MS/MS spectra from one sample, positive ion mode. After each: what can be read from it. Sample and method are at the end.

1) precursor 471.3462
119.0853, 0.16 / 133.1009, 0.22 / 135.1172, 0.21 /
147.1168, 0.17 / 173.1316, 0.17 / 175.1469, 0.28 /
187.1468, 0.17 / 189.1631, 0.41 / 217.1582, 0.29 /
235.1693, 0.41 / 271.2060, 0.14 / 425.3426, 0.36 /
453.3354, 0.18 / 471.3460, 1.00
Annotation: Tentative: enoxolone (C30H46O4, [M+H]+), CC1(C(=O)O)CCC2(C)CCC3(C)C(=CC(=O)C4C5(C)CCC(O)C(C)(C)C5CCC43C)C2C1, or a close isomer. Could also be CC1(C(=O)O)CCC2(C)CCC3(C)C(=C2C1)CC(=O)C1C2(C)CCC(O)C(C)(C)C2CCC13C. Belongs to Lipids and lipid-like molecules > Prenol lipids. Eluted at 6.2 min.
Peak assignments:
m/z 119.0853 C9H11+
m/z 173.1316 C13H17+
m/z 189.1631 C14H21+
m/z 217.1582 C15H21O+
m/z 235.1693 C15H23O2+
m/z 271.2060 C19H27O+
m/z 425.3426 C29H45O2+ loss of CH2O2
m/z 453.3354 C30H45O3+ loss of H2O
m/z 471.3460 precursor

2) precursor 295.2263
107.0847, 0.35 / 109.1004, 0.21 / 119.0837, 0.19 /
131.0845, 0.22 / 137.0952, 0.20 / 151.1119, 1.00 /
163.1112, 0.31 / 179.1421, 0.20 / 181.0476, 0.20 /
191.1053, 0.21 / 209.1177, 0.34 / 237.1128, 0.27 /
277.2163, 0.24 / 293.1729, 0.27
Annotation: Ion formula C18H31O3+; adduct and structure open. Eluted at 6.2 min.
Peak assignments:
m/z 107.0847 C8H11+ loss of C10H20O3
m/z 109.1004 C8H13+ loss of C10H18O3
m/z 131.0845 C10H11+ loss of C8H20O3
m/z 137.0952 C9H13O+ loss of C9H18O2
m/z 151.1119 C10H15O+ loss of C8H16O2
m/z 163.1112 C11H15O+ loss of C7H16O2
m/z 179.1421 C12H19O+ loss of C6H12O2
m/z 209.1177 C12H17O3+ loss of C6H14
m/z 277.2163 C18H29O2+ loss of H2O

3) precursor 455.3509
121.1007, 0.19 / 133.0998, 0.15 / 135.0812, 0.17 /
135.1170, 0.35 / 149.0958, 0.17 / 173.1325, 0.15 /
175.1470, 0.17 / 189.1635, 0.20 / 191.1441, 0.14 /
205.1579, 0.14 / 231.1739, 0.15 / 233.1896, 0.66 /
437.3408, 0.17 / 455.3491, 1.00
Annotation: Ion formula probably C30H47O3+. Eluted at 6.3 min.
Peak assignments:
m/z 135.0812 C9H11O+
m/z 149.0958 C10H13O+
m/z 173.1325 C13H17+
m/z 189.1635 C14H21+
m/z 205.1579 C14H21O+
m/z 231.1739 C16H23O+
m/z 233.1896 C16H25O+
m/z 437.3408 C30H45O2+ loss of H2O
m/z 455.3491 precursor

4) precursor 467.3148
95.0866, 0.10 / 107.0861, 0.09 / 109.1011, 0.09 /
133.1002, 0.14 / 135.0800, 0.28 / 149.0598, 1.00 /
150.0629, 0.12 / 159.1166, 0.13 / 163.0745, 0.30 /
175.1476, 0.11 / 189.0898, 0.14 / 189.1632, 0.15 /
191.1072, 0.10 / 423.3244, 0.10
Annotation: Ion formula C30H43O4+; adduct and structure open. Eluted at 6.5 min.
Peak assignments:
m/z 107.0861 C8H11+
m/z 109.1011 C8H13+
m/z 135.0800 C9H11O+
m/z 149.0598 C9H9O2+
m/z 159.1166 C12H15+
m/z 163.0745 C10H11O2+
m/z 175.1476 C13H19+
m/z 189.1632 C14H21+
m/z 191.1072 C12H15O2+
m/z 423.3244 C29H43O2+ loss of CO2

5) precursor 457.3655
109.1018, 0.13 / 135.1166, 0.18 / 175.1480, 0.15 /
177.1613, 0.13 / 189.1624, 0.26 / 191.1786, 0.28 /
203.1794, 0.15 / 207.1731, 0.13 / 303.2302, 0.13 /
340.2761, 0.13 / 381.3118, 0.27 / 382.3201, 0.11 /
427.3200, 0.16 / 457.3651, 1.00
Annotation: C30H49O3+; most likely C30H48O3 as [M+H]+. No structure assigned. Eluted at 6.6 min.
Peak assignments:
m/z 109.1018 C8H13+
m/z 175.1480 C13H19+
m/z 191.1786 C14H23+
m/z 203.1794 C15H23+
m/z 207.1731 C14H23O+
m/z 303.2302 C20H31O2+ loss of C10H18O
m/z 340.2761 C24H36O+•
m/z 427.3200 C28H43O3+ loss of C2H6
m/z 457.3651 precursor

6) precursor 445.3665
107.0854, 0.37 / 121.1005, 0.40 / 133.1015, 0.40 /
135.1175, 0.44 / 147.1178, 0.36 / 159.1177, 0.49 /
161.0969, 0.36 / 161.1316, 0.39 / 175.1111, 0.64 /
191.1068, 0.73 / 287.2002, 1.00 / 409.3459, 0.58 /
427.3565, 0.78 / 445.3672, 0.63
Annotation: Ion formula C29H49O3+; adduct and structure open. Likely class: Steroids and steroid derivatives. Eluted at 6.6 min.
Peak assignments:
m/z 107.0854 C8H11+
m/z 161.0969 C11H13O+
m/z 161.1316 C12H17+
m/z 175.1111 C12H15O+
m/z 191.1068 C12H15O2+
m/z 287.2002 C19H27O2+ loss of C10H22O
m/z 409.3459 C29H45O+ loss of 2 H2O
m/z 427.3565 C29H47O2+ loss of H2O
m/z 445.3672 precursor

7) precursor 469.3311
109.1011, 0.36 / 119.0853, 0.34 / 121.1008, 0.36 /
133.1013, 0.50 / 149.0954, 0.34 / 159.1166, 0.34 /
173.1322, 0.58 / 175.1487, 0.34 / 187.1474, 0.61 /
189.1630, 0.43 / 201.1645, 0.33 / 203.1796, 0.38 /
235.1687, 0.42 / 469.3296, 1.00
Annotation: Ion formula C30H45O4+; adduct and structure open. Eluted at 6.6 min.
Peak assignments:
m/z 109.1011 C8H13+
m/z 119.0853 C9H11+
m/z 149.0954 C10H13O+
m/z 159.1166 C12H15+
m/z 173.1322 C13H17+
m/z 175.1487 C13H19+
m/z 187.1474 C14H19+
m/z 189.1630 C14H21+
m/z 201.1645 C15H21+
m/z 203.1796 C15H23+
m/z 235.1687 C15H23O2+

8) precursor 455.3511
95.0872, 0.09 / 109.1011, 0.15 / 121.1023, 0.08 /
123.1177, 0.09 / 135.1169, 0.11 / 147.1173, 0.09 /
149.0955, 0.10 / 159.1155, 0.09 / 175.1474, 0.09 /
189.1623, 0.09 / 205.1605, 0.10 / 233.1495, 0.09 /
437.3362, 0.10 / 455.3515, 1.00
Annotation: Ion formula C30H47O3+; adduct and structure open. Likely class: Prenol lipids. Eluted at 6.6 min.
Peak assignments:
m/z 109.1011 C8H13+
m/z 123.1177 C9H15+
m/z 149.0955 C10H13O+
m/z 175.1474 C13H19+
m/z 455.3515 precursor

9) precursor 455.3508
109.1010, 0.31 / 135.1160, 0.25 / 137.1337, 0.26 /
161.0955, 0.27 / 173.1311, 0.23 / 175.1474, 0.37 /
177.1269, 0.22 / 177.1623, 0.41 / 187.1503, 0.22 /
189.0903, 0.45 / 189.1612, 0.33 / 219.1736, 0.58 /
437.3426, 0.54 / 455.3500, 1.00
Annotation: Ion formula C30H47O3+; adduct and structure open. Eluted at 6.7 min.
Peak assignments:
m/z 109.1010 C8H13+
m/z 161.0955 C11H13O+
m/z 175.1474 C13H19+
m/z 177.1269 C12H17O+
m/z 189.0903 C12H13O2+
m/z 219.1736 C15H23O+
m/z 437.3426 C30H45O2+ loss of H2O
m/z 455.3500 precursor

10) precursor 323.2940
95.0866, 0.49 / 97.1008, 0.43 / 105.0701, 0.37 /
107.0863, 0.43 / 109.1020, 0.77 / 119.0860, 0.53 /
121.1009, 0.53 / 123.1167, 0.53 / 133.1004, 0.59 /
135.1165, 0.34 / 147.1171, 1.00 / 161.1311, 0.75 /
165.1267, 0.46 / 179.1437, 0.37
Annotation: Ion formula C21H39O2+; adduct and structure open. Eluted at 6.7 min.
Peak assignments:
m/z 97.1008 C7H13+
m/z 105.0701 C8H9+
m/z 107.0863 C8H11+
m/z 109.1020 C8H13+
m/z 119.0860 C9H11+
m/z 123.1167 C9H15+
m/z 165.1267 C11H17O+ loss of C10H22O
m/z 179.1437 C12H19O+ loss of C9H20O

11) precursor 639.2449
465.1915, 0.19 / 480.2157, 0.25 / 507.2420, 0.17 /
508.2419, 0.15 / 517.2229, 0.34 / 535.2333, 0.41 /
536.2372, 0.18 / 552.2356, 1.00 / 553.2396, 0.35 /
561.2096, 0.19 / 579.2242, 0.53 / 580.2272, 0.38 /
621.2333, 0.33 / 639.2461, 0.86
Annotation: C35H35N4O8+; most likely C35H34N4O8 as [M+H]+. No structure assigned. Likely class: Tetrapyrroles and derivatives. Eluted at 6.7 min.
Peak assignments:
m/z 480.2157 C31H30NO4+ loss of C4H5N3O4
m/z 507.2420 C33H33NO4+•
m/z 561.2096 C30H31N3O8+•
m/z 579.2242 C33H31N4O6+ loss of C2H4O2
m/z 621.2333 C35H33N4O7+ loss of H2O
m/z 639.2461 precursor

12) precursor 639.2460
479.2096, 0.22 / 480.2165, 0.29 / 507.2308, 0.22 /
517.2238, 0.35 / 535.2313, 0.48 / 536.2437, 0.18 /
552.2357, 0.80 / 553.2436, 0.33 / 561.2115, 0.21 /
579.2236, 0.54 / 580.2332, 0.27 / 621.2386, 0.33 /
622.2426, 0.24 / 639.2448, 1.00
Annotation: C35H35N4O8+; most likely C35H34N4O8 as [M+H]+. No structure assigned. Likely class: Tetrapyrroles and derivatives. Eluted at 6.8 min.
Peak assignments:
m/z 480.2165 C31H30NO4+ loss of C4H5N3O4
m/z 536.2437 C34H34NO5+ loss of CHN3O3
m/z 553.2436 C32H33N4O5+ loss of C3H2O3
m/z 561.2115 C33H29N4O5+ loss of C2H6O3
m/z 579.2236 C33H31N4O6+ loss of C2H4O2
m/z 622.2426 C35H34N4O7+•
m/z 639.2448 precursor

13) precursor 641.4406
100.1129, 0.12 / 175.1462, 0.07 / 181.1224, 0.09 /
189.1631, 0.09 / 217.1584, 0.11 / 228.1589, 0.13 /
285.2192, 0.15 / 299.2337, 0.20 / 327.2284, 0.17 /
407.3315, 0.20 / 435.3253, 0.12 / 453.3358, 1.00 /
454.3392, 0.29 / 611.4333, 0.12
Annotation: C39H61O7+; most likely C39H60O7 as [M+H]+. No structure assigned. Likely class: Prenol lipids. Eluted at 7.1 min.
Peak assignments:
m/z 181.1224 C11H17O2+
m/z 189.1631 C14H21+
m/z 217.1584 C15H21O+
m/z 407.3315 C29H43O+
m/z 435.3253 C30H43O2+
m/z 453.3358 C30H45O3+ loss of C9H16O4

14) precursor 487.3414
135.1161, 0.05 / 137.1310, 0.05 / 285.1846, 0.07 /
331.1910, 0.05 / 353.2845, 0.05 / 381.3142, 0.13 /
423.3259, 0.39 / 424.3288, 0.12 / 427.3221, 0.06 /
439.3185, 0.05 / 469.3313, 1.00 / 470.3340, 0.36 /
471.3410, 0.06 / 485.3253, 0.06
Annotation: C30H47O5+; most likely C30H46O5 as [M+H]+. No structure assigned. Eluted at 7.1 min.
Peak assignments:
m/z 285.1846 C19H25O2+
m/z 331.1910 C20H27O4+ loss of C10H20O
m/z 353.2845 C25H37O+ loss of C5H10O4
m/z 381.3142 C27H41O+ loss of C3H6O4
m/z 423.3259 C29H43O2+ loss of CH2O2 + H2O
m/z 427.3221 C28H43O3+ loss of C2H4O2
m/z 439.3185 C29H43O3+ loss of CH4O2
m/z 469.3313 C30H45O4+ loss of H2O

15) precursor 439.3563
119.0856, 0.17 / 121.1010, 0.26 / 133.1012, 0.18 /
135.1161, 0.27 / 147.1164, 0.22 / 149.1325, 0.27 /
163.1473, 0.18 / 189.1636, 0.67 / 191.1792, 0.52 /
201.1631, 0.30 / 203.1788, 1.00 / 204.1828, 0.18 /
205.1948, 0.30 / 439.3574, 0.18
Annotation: Ion formula C30H47O2+; adduct and structure open. Likely class: Prenol lipids. Eluted at 7.2 min.
Peak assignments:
m/z 119.0856 C9H11+
m/z 149.1325 C11H17+
m/z 163.1473 C12H19+
m/z 189.1636 C14H21+
m/z 191.1792 C14H23+
m/z 201.1631 C15H21+
m/z 203.1788 C15H23+
m/z 205.1948 C15H25+
m/z 439.3574 precursor

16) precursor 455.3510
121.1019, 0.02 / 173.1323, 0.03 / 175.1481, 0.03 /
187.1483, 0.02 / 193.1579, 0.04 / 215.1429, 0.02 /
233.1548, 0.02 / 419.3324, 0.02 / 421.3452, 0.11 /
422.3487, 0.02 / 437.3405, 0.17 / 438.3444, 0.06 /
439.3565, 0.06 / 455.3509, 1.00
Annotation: Ion formula C30H47O3+; adduct and structure open. Eluted at 7.4 min.
Peak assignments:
m/z 173.1323 C13H17+
m/z 175.1481 C13H19+
m/z 187.1483 C14H19+
m/z 193.1579 C13H21O+
m/z 215.1429 C15H19O+
m/z 419.3324 C30H43O+ loss of 2 H2O
m/z 437.3405 C30H45O2+ loss of H2O
m/z 455.3509 precursor

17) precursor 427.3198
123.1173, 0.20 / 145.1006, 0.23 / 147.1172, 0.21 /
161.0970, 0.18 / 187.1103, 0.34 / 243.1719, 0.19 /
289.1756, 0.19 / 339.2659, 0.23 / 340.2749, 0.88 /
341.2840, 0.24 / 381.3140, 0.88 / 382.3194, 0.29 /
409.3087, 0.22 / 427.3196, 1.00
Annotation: Ion formula C28H43O3+; adduct and structure open. Eluted at 7.4 min.
Peak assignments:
m/z 123.1173 C9H15+
m/z 340.2749 C24H36O+•
m/z 341.2840 C24H37O+ loss of C4H6O2
m/z 381.3140 C27H41O+ loss of CH2O2
m/z 409.3087 C28H41O2+ loss of H2O
m/z 427.3196 precursor

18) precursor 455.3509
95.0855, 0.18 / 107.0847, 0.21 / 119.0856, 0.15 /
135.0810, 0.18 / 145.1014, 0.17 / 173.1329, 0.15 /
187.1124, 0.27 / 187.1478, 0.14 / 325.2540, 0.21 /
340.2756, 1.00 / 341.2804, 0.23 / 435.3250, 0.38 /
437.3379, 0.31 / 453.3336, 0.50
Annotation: Ion formula C30H47O3+; adduct and structure open. Eluted at 7.5 min.
Peak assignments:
m/z 95.0855 C7H11+
m/z 107.0847 C8H11+
m/z 119.0856 C9H11+
m/z 135.0810 C9H11O+
m/z 173.1329 C13H17+
m/z 187.1124 C13H15O+
m/z 187.1478 C14H19+
m/z 325.2540 C23H33O+ loss of C7H14O2
m/z 340.2756 C24H36O+•

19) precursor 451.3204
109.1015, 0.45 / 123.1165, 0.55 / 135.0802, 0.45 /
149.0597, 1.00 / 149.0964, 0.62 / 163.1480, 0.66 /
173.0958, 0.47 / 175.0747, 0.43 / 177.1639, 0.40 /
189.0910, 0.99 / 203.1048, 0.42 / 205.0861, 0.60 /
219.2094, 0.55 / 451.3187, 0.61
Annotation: Ion formula probably C30H43O3+. Eluted at 7.7 min.
Peak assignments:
m/z 109.1015 C8H13+
m/z 123.1165 C9H15+
m/z 135.0802 C9H11O+
m/z 149.0597 C9H9O2+
m/z 149.0964 C10H13O+
m/z 163.1480 C12H19+
m/z 173.0958 C12H13O+
m/z 175.0747 C11H11O2+
m/z 177.1639 C13H21+
m/z 189.0910 C12H13O2+
m/z 205.0861 C12H13O3+
m/z 219.2094 C16H27+
m/z 451.3187 precursor

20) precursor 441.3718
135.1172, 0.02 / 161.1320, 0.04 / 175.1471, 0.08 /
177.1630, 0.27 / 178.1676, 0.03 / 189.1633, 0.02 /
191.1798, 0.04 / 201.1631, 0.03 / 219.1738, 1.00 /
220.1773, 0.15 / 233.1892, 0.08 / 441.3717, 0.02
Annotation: Ion formula C30H49O2+; adduct and structure open. Eluted at 7.7 min.
Peak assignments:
m/z 175.1471 C13H19+
m/z 177.1630 C13H21+
m/z 191.1798 C14H23+
m/z 219.1738 C15H23O+
m/z 233.1892 C16H25O+
m/z 441.3717 precursor

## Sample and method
Organism or sample type: Atta texana
MS platform: maXis
Run details: setting: fungus garden layer C; method: C18 reversed phase LC, maXis Q-TOF, ESI positive; material: fungus garden; extract: dichloromethane-methanol (2:1)
Dataset: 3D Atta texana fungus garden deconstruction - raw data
